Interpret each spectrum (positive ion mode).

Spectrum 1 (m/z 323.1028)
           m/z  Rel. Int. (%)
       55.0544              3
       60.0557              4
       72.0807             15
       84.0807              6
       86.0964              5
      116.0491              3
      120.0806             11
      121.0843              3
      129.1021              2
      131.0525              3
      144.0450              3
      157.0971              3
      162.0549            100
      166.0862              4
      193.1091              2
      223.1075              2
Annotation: Composition C18H15N2O4+; not identified further. (p = 0.99). RT = 3.8 min.
Peaks: 162.0549: C9H8NO2+ (C9H7NO2 lost) | 120.0806: C8H10N+

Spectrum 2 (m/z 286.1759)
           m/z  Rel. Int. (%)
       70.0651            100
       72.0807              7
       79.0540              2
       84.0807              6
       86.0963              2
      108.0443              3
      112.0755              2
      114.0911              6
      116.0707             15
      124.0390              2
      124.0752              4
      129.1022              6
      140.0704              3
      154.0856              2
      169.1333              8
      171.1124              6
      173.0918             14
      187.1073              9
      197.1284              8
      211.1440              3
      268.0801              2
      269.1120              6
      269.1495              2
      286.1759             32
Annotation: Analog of Val-pro-pro (CC(C)C(N)C(=O)N1CCCC1C(=O)N1CCCC1C(=O)O); mass difference -26.0157, -C2H2. Formula C13H23N3O4, [M+H]+. Treat the relationship as a lead only. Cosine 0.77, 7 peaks. RT = 1.3 min.
Peaks: 286.1759: precursor | 187.1073: C8H15N2O3+ (C5H9NO lost) | 169.1333: C9H17N2O+ (C4H7NO3 lost) | 116.0707: C5H10NO2+ (C8H14N2O2 lost) | 72.0807: C4H10N+ | 70.0651: C4H8N+

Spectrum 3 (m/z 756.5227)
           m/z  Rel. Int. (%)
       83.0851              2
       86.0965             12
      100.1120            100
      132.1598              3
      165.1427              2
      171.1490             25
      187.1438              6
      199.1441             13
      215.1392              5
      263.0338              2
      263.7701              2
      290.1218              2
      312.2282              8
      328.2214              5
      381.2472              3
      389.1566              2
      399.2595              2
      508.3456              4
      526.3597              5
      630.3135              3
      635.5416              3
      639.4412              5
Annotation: Ion C37H70N7O9+, likely [M+H]+ of C37H69N7O9; structure open. Likely class: Carboxylic acids and derivatives. (p = 0.94). RT = 5.5 min.
Peaks: 526.3597: C26H48N5O6+ | 508.3456: C21H46N7O7+ | 312.2282: C16H30N3O3+ | 215.1392: C10H19N2O3+ | 199.1441: C10H19N2O2+ | 187.1438: C9H19N2O2+ | 171.1490: C9H19N2O+ | 100.1120: C6H14N+ | 86.0965: C5H12N+

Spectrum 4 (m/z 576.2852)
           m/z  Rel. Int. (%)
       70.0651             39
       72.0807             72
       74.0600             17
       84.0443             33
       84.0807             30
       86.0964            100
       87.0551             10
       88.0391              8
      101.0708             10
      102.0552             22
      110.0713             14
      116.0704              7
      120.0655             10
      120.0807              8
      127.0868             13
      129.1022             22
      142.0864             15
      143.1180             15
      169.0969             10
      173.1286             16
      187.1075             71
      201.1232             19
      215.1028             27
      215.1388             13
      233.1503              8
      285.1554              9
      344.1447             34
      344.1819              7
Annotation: Ion C24H42N5O11+, likely [M+H]+ of C24H41N5O11; structure open. (p = 0.97). RT = 3.7 min.
Peaks: 344.1819: C15H26N3O6+ | 344.1447: C14H22N3O7+ | 285.1554: C12H21N4O4+ | 233.1503: C10H21N2O4+ | 215.1388: C10H19N2O3+ | 215.1028: C9H15N2O4+ | 201.1232: C9H17N2O3+ | 187.1075: C8H15N2O3+ | 173.1286: C8H17N2O2+ | 169.0969: C8H13N2O2+ | 143.1180: C7H15N2O+ | 142.0864: C7H12NO2+ | 129.1022: C6H13N2O+ | 127.0868: C6H11N2O+ | 120.0807: C8H10N+ | 120.0655: C4H10NO3+ | 116.0704: C5H10NO2+ | 110.0713: C5H8N3+ | 102.0552: C4H8NO2+ | 101.0708: C4H9N2O+ | 88.0391: C3H6NO2+ | 87.0551: C3H7N2O+ | 86.0964: C5H12N+ | 84.0807: C5H10N+ | 84.0443: C4H6NO+ | 74.0600: C3H8NO+ | 72.0807: C4H10N+ | 70.0651: C4H8N+
Chance of each structure for C24H41N5O11 [M+H]+: CCC(C)C(NC(=O)C(CCC(=O)O)NC(=O)C(NC(=O)C(N)CC(=O)O)C(C)C)C(=O)NC(C(=O)O)C(C)O (in silico) 0.12 | other 0.88

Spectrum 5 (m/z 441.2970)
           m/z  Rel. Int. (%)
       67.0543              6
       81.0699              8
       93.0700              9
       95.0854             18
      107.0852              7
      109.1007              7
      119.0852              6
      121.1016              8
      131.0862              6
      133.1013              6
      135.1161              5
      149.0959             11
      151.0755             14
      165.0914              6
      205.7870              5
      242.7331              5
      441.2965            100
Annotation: Ion C26H42NaO4+, likely [M+Na]+ of C26H42O4; structure open. (p = 0.91). RT = 8.2 min.
Peaks: 441.2965: precursor | 165.0914: C10H13O2+ | 151.0755: C9H11O2+ | 149.0959: C10H13O+ | 135.1161: C10H15+ | 133.1013: C10H13+ | 131.0862: C10H11+ | 121.1016: C9H13+ | 119.0852: C9H11+ | 109.1007: C8H13+ | 107.0852: C8H11+ | 95.0854: C7H11+ | 93.0700: C7H9+ | 81.0699: C6H9+ | 67.0543: C5H7+
Chance of each structure for C26H42O4 [M+Na]+: Maxacalcitol, C=C1C(=CC=C2CCCC3(C)C2CCC3C(C)OCCC(C)(C)O)CC(O)CC1O 0.39 | CCC1C(=O)C2C3CCC(C(C)CCC(=O)O)C3(C)CCC2C2(C)CCC(O)CC12 0.10 | CC(CCCC(C)(C)O)C1CCC2C(=CC=C3CC(O)CC(O)C3=O)CCCC21C 0.06 | other 0.45

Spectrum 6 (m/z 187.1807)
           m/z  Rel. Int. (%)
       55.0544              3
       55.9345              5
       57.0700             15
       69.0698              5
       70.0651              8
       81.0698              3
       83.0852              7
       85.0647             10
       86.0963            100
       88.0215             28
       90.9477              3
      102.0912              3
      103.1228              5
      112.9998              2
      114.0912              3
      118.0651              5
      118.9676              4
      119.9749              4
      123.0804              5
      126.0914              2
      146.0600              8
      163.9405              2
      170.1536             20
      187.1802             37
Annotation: Ion C10H23N2O+, likely [M+H]+ of C10H22N2O; structure open. (p = 0.96). RT = 3.3 min.
Peaks: 187.1802: precursor | 170.1536: C10H20NO+ (NH3 lost) | 103.1228: C5H15N2+ (C5H8O lost) | 86.0963: C5H12N+ (C5H11NO lost) | 85.0647: C5H9O+ (C5H14N2 lost) | 83.0852: C6H11+ (C4H12N2O lost) | 70.0651: C4H8N+ (C6H15NO lost) | 69.0698: C5H9+ (C5H14N2O lost) | 57.0700: C4H9+ (C6H14N2O lost)

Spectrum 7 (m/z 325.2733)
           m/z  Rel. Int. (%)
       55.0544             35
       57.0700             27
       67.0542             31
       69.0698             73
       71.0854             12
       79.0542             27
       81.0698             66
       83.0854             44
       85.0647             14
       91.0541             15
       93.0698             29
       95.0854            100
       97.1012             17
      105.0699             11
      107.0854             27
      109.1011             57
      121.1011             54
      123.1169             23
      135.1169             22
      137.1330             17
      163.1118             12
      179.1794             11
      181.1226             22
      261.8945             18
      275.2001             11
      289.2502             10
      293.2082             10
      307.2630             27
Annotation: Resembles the [M+H-H2O]+ spectrum of MG 18:1 (m/z 339.2894); the precursor differs by -CH2. Ion formula C20H37O3+. The link is tentative. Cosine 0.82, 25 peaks. RT = 6.4 min.
Peaks: 307.2630: C20H35O2+ (H2O lost) | 137.1330: C10H17+ (C10H20O3 lost) | 135.1169: C10H15+ (C10H22O3 lost) | 123.1169: C9H15+ | 121.1011: C9H13+ | 109.1011: C8H13+ | 107.0854: C8H11+ | 105.0699: C8H9+ | 97.1012: C7H13+ | 95.0854: C7H11+ | 93.0698: C7H9+ | 91.0541: C7H7+ | 85.0647: C5H9O+ | 83.0854: C6H11+ | 81.0698: C6H9+ | 79.0542: C6H7+ | 71.0854: C5H11+ | 69.0698: C5H9+ | 67.0542: C5H7+ | 57.0700: C4H9+ | 55.0544: C4H7+

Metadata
Sample origin: Mus musculus
Mass spectrometer: Q Exactive
Study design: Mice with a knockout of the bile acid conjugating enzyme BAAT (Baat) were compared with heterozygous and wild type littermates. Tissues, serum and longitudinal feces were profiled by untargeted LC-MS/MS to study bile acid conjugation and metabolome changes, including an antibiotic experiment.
Genotype: heterozygous Baat knockout
Extract: 70% methanol
Material: feces
Study: BAAT knockout mouse metabolome
